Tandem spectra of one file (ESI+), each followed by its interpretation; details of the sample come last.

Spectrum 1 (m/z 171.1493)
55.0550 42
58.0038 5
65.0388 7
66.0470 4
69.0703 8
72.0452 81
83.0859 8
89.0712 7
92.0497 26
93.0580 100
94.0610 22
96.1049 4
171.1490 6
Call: Ion C9H19N2O+, likely [M+H]+ of C9H18N2O; structure open. Estimated probability 0.95. RT 1521 s.
Peak assignments: 55.0550 C4H7+; 65.0388 C5H5+; 69.0703 C5H9+; 72.0452 C3H6NO+; 83.0859 C6H11+; 89.0712 C3H9N2O+; 92.0497 C6H6N+; 93.0580 C6H7N+•; 171.1490 C9H19N2O+ precursor
Ranked candidates for C9H18N2O [M+H]+: 3-Cyclohexyl-1,1-dimethylurea, CN(C)C(=O)NC1CCCCC1, p=48%; not listed, p=52%

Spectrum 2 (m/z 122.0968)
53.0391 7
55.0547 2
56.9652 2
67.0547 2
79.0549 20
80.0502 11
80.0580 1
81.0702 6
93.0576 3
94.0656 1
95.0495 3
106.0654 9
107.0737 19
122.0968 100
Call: The ion is C8H12N+. Class: Pyridines and derivatives. Estimated probability 1.00. RT 1526 s.
Peak assignments: 53.0391 C4H5+; 55.0547 C4H7+; 67.0547 C5H7+; 79.0549 C6H7+; 80.0502 C5H6N+; 81.0702 C6H9+; 93.0576 C6H7N+•; 94.0656 C6H8N+; 106.0654 C7H8N+; 107.0737 C7H9N+•; 122.0968 C8H12N+ precursor

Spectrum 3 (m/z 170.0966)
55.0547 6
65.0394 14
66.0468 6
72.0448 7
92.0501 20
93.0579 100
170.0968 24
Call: The ion is C12H12N+. Class: Benzene and substituted derivatives. Estimated probability 1.00. RT 1530 s.
Peak assignments: 55.0547 C4H7+; 65.0394 C5H5+; 92.0501 C6H6N+; 93.0579 C6H7N+•; 170.0968 C12H12N+ precursor

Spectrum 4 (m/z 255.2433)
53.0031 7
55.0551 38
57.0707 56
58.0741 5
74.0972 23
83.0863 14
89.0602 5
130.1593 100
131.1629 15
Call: Ion C15H31N2O+, likely [M+H]+ of C15H30N2O; structure open. Class: Organic carbonic acids and derivatives. Estimated probability 0.99. RT 1532 s.
Peak assignments: 53.0031 C3HO+; 55.0551 C4H7+; 57.0707 C4H9+; 74.0972 C4H12N+; 83.0863 C6H11+; 130.1593 C8H20N+
Ranked candidates for C15H30N2O [M+H]+: 1,1-dibutyl-3-cyclohexylurea, CCCCN(CCCC)C(=O)NC1CCCCC1, p=34%; not listed, p=66%

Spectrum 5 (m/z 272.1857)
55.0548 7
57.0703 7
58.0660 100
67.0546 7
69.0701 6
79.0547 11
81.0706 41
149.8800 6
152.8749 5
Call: The ion is C14H26NO4+. Estimated probability 0.98. RT 1535 s.
Peak assignments: 55.0548 C4H7+; 57.0703 C4H9+; 58.0660 C3H8N+; 67.0546 C5H7+; 69.0701 C5H9+; 79.0547 C6H7+; 81.0706 C6H9+
Ranked candidates for C14H25NO4 [M+H]+: CC1(C)CC(OC(=O)CCCC(=O)O)CC(C)(C)N1, p=12%; COC(=O)CCC(=O)OC1CC(C)(C)NC(C)(C)C1, p=3%; not listed, p=85%

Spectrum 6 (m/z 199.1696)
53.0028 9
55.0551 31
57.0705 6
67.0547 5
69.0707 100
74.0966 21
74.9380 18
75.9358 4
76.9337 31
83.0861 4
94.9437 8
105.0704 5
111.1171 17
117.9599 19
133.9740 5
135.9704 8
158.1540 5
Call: The ion is C12H23O2+. Estimated probability 1.00. RT 1535 s.
Peak assignments: 53.0028 C3HO+; 55.0551 C4H7+; 57.0705 C4H9+; 67.0547 C5H7+; 69.0707 C5H9+; 83.0861 C6H11+; 105.0704 C8H9+; 111.1171 C8H15+

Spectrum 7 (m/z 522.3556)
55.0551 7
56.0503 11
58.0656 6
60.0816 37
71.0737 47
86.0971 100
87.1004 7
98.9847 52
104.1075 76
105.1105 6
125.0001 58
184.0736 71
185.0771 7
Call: Fragments are those of a lysophosphatidylcholine. Mass fits LPC 18:1, C26H52NO7P, as [M+H]+. The chain is known only by its carbons and double bonds. RT 1536 s.
Peak assignments: 55.0551 C4H7+; 56.0503 C3H6N+; 58.0656 C3H8N+; 60.0816 C3H10N+; 86.0971 C5H12N+; 98.9847 H4O4P+; 104.1075 C5H14NO+; 125.0001 C2H6O4P+; 184.0736 C5H15NO4P+

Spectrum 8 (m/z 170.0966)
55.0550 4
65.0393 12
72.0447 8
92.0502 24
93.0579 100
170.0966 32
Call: The ion is C12H12N+. Class: Benzene and substituted derivatives. Estimated probability 1.00. RT 1540 s.
Peak assignments: 55.0550 C4H7+; 65.0393 C5H5+; 92.0502 C6H6N+; 93.0579 C6H7N+•; 170.0966 C12H12N+ precursor

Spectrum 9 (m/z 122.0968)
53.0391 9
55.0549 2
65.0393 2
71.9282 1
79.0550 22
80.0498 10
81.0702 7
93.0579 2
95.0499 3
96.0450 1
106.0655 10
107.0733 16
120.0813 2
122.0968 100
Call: The ion is C8H12N+. Class: Pyridines and derivatives. Estimated probability 1.00. RT 1549 s.
Peak assignments: 53.0391 C4H5+; 55.0549 C4H7+; 65.0393 C5H5+; 79.0550 C6H7+; 80.0498 C5H6N+; 81.0702 C6H9+; 106.0655 C7H8N+; 107.0733 C7H9N+•; 122.0968 C8H12N+ precursor

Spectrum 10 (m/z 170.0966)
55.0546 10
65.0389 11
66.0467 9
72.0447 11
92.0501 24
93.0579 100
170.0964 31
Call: The ion is C12H12N+. Class: Benzene and substituted derivatives. Estimated probability 1.00. RT 1551 s.
Peak assignments: 55.0546 C4H7+; 65.0389 C5H5+; 92.0501 C6H6N+; 93.0579 C6H7N+•; 170.0964 C12H12N+ precursor

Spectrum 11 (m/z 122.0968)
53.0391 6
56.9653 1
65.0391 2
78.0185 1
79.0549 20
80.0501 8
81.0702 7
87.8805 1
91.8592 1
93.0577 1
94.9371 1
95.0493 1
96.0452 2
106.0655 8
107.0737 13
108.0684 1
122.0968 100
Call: The ion is C8H12N+. Class: Pyridines and derivatives. Estimated probability 1.00. RT 1560 s.
Peak assignments: 53.0391 C4H5+; 65.0391 C5H5+; 79.0549 C6H7+; 80.0501 C5H6N+; 81.0702 C6H9+; 106.0655 C7H8N+; 107.0737 C7H9N+•; 122.0968 C8H12N+ precursor

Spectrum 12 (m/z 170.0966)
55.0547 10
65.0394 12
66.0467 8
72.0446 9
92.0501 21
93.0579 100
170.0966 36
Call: Diphenylamine, C12H11N, [M+H]+, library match (level 2). SMILES c1ccc(Nc2ccccc2)cc1. Class: Benzenoids / Benzene and substituted derivatives. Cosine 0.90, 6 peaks. RT 1562 s.
Peak assignments: 65.0394 C5H5+; 92.0501 C6H6N+; 93.0579 C6H7N+•; 170.0966 C12H12N+ precursor

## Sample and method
MS platform: Thermo-Fisher Q-Orbitrap MS/MS
Study design: Non-targeted UHPLC-Q-Exactive screening of pyrrolizidine alkaloids in Chinese medicinal plants. Runs are plant extracts.
Preparation in this study: UHPLC-Q-Exactive Orbitrap MS/MS of Chinese medicine extracts.
Data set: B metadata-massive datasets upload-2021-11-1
